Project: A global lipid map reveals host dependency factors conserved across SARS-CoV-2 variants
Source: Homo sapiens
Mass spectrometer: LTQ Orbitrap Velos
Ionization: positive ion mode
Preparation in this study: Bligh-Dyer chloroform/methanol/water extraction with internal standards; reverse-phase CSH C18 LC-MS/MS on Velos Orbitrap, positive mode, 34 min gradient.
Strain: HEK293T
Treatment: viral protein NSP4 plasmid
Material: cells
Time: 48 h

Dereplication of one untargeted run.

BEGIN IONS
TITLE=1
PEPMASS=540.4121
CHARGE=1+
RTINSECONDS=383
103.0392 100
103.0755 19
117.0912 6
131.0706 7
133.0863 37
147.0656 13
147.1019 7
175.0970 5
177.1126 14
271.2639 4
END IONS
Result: Ion C27H58NO9+, likely [M+NH4]+ of C27H54O9; structure open. Likely class: Carboxylic acids and derivatives.
Annotated peaks: 103.0392 = C4H7O3+; 103.0755 = C5H11O2+; 117.0912 = C6H13O2+; 131.0706 = C6H11O3+; 133.0863 = C6H13O3+; 147.0656 = C6H11O4+; 147.1019 = C7H15O3+; 175.0970 = C8H15O4+; 177.1126 = C8H17O4+; 271.2639 = C17H35O2+
Chance of each structure for C27H54O9 [M+NH4]+: 0.38 CCCCCCCCCCCCCOCCOCCOCCOCCOCCOCCOCC(=O)O; 0.62 not listed

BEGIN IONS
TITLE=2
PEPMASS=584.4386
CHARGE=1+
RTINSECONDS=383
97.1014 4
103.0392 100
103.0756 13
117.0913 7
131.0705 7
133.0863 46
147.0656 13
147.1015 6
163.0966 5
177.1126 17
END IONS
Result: Ion C29H62NO10+, likely [M+NH4]+ of C29H58O10; structure open. Likely class: Carboxylic acids and derivatives.
Annotated peaks: 97.1014 = C7H13+; 103.0392 = C4H7O3+; 103.0756 = C5H11O2+; 117.0913 = C6H13O2+; 131.0705 = C6H11O3+; 133.0863 = C6H13O3+; 147.0656 = C6H11O4+; 147.1015 = C7H15O3+; 163.0966 = C7H15O4+; 177.1126 = C8H17O4+
Chance of each structure for C29H58O10 [M+NH4]+: 0.21 CCCCCCCCCCCCCOCCOCCOCCOCCOCCOCCOCCOCC(=O)O; 0.79 not listed

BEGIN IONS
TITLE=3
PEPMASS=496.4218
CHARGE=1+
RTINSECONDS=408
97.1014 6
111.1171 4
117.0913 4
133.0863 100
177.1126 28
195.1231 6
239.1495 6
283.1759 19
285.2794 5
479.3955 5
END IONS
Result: Ion C26H58NO7+, likely [M+NH4]+ of C26H54O7; structure open. Likely class: Organooxygen compounds.
Annotated peaks: 97.1014 = C7H13+; 117.0913 = C6H13O2+; 195.1231 = C8H19O5+; 239.1495 = C10H23O6+; 283.1759 = C12H27O7+; 479.3955 = C26H55O7+ loss of NH3
Chance of each structure for C26H54O7 [M+NH4]+: 0.54 3,6,9,12,15,18-Hexaoxadotriacontan-1-ol, CCCCCCCCCCCCCCOCCOCCOCCOCCOCCOCCO; 0.46 not listed
